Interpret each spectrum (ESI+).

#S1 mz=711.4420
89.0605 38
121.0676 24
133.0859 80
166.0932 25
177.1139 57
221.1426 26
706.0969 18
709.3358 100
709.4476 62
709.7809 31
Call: Unassigned. Elutes at 366 s.

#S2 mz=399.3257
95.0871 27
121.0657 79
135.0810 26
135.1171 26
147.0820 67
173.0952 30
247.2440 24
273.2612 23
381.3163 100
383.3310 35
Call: Ion formula C27H43O2+; adduct and structure open. Confidence 0.99. Elutes at 465 s.
Assigned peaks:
  121.0657 C8H9O+
  135.0810 C9H11O+
  135.1171 C10H15+
  147.0820 C10H11O+
  247.2440 C18H31+
  381.3163 C27H41O+ (H2O lost)
Chance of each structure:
  Calcitriol, C=C1C(=CC=C2CCCC3(C)C2CCC3C(C)CCCC(C)(C)O)CC(O)CC1O as [M+H-H2O]+, p=0.18
  25-hydroxycholest-1,4-dien-3-one, CC(CCCC(C)(C)O)C1CCC2C3CCC4=CC(=O)C=CC4(C)C3CCC12C as [M+H]+, p=0.12
  CC(C)CCCC(C)C1CCC2C3C=CC4=CC(=O)CC(O)C4(C)C3CCC12C as [M+H]+, p=0.08
  none of these, p=0.62

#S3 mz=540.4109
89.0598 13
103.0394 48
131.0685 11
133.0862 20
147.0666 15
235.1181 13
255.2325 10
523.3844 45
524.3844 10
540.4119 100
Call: Ion formula C27H58NO9+; adduct and structure open. Likely class: Carboxylic acids and derivatives. Confidence 0.99. Elutes at 414 s.
Assigned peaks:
  89.0598 C4H9O2+
  103.0394 C4H7O3+
  133.0862 C6H13O3+
  147.0666 C6H11O4+
  235.1181 C10H19O6+
  255.2325 C16H31O2+
  523.3844 C27H55O9+ (NH3 lost)
  524.3844 C26H54NO9+ (CH4 lost)
  540.4119 C27H58NO9+ precursor

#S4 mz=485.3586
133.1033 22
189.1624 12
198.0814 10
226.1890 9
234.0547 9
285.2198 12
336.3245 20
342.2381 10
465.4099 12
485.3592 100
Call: Unknown. Elutes at 448 s.

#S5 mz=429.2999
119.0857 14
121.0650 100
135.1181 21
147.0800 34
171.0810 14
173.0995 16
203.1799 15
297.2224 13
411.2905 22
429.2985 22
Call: Ion formula C27H41O4+; adduct and structure open. Confidence 0.93. Elutes at 332 s.
Assigned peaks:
  119.0857 C9H11+
  121.0650 C8H9O+
  135.1181 C10H15+
  171.0810 C12H11O+
  203.1799 C15H23+
  297.2224 C21H29O+
  411.2905 C27H39O3+ (H2O lost)
  429.2985 C27H41O4+ precursor

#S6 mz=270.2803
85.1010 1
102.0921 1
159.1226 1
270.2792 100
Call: Ion formula C17H36NO+; adduct and structure open. Confidence 0.93. Elutes at 457 s.
Assigned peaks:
  85.1010 C6H13+
  102.0921 C5H12NO+
  270.2792 C17H36NO+ precursor
Chance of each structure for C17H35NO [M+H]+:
  Capsi-amide, CC(=O)NCCCCCCCCCCCCC(C)C, p=0.40
  4-tridecylmorpholine, CCCCCCCCCCCCCN1CCOCC1, p=0.04
  none of these, p=0.56

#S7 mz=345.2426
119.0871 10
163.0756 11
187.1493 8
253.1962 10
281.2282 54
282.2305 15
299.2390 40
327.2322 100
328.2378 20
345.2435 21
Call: Ion formula C22H33O3+; adduct and structure open. Confidence 1.00. Elutes at 365 s.
Assigned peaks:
  119.0871 C9H11+
  163.0756 C10H11O2+
  187.1493 C14H19+
  253.1962 C19H25+ (C3H8O3 lost)
  281.2282 C21H29+ (CH2O2 + H2O lost)
  299.2390 C21H31O+ (CH2O2 lost)
  327.2322 C22H31O2+ (H2O lost)
  345.2435 C22H33O3+ precursor

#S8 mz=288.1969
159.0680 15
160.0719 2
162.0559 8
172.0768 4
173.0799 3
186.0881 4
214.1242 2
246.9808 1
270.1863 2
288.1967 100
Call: Ion formula C18H26NO2+; adduct and structure open. Likely class: Quinolines and derivatives. Confidence 1.00. Elutes at 323 s.
Assigned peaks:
  159.0680 C10H9NO+•
  162.0559 C9H8NO2+
  172.0768 C11H10NO+
  214.1242 C14H16NO+ (C4H10O lost)
  270.1863 C18H24NO+ (H2O lost)
  288.1967 C18H26NO2+ precursor

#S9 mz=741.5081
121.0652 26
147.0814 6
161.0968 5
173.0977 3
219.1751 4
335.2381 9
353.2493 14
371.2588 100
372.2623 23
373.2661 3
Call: Ion formula C48H69O6+; adduct and structure open. Likely class: Steroids and steroid derivatives. Confidence 0.99. Elutes at 340 s.
Assigned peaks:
  121.0652 C8H9O+
  147.0814 C10H11O+
  161.0968 C11H13O+
  219.1751 C15H23O+
  335.2381 C24H31O+
  353.2493 C24H33O2+
  371.2588 C24H35O3+

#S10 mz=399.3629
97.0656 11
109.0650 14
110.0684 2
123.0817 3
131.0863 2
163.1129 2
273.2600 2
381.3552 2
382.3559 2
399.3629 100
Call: Ion formula C28H47O+; adduct and structure open. Confidence 1.00. Elutes at 576 s.
Assigned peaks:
  97.0656 C6H9O+
  109.0650 C7H9O+
  123.0817 C8H11O+
  131.0863 C10H11+
  163.1129 C11H15O+
  273.2600 C20H33+
  381.3552 C28H45+ (H2O lost)
  399.3629 C28H47O+ precursor

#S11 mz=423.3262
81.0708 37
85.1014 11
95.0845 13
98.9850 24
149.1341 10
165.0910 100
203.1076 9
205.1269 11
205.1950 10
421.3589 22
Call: Ion formula C29H43O2+; adduct and structure open. Likely class: Prenol lipids. Confidence 0.96. Elutes at 523 s.
Assigned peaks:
  81.0708 C6H9+
  85.1014 C6H13+
  149.1341 C11H17+
  165.0910 C10H13O2+
  203.1076 C13H15O2+
Chance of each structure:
  CC(C)=CCCC(C)=CC=CC(C)=CCCC1(C)CCc2c(C)c(O)c(C)c(C)c2O1 as [M+H]+, p=0.20
  Vatiquinone, CC(C)=CCCC(C)=CCCC(C)=CCCC(C)(O)CCC1=C(C)C(=O)C(C)=C(C)C1=O as [M+H-H2O]+, p=0.04
  none of these, p=0.76

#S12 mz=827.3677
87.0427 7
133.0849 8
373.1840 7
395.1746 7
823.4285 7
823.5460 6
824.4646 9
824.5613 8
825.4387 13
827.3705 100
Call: No annotation. Elutes at 416 s.

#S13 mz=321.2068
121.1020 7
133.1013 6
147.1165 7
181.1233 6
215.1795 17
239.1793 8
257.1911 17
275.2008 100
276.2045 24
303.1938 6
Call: Ion formula C19H29O4+; adduct and structure open. This ion alone may not settle the call. Confidence 0.93. Elutes at 318 s.
Assigned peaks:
  121.1020 C9H13+
  133.1013 C10H13+
  181.1233 C11H17O2+
  257.1911 C18H25O+ (CH2O2 + H2O lost)
  275.2008 C18H27O2+ (CH2O2 lost)

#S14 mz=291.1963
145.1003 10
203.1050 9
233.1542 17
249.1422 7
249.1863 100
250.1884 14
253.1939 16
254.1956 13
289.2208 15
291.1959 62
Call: Ion formula C18H27O3+; adduct and structure open. Confidence 0.99. Elutes at 339 s.
Assigned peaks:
  233.1542 C15H21O2+ (C3H6O lost)
  249.1863 C16H25O2+ (C2H2O lost)
  291.1959 C18H27O3+ precursor

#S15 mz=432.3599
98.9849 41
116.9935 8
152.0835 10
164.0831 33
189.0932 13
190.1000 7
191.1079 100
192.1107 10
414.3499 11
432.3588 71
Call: Not annotated. Elutes at 506 s.

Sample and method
Organism or sample type: Homo sapiens
Mass spectrometer: maXis impact HD
Preparation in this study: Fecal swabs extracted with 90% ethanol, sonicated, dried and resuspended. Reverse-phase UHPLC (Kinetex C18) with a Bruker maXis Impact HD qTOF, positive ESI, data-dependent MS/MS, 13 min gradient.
Extract: 90% ethanol-water
Method: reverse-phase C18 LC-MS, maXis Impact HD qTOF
Material: stool (fecal swab)
Data set: American Gut Phase 1 - Metabolomics
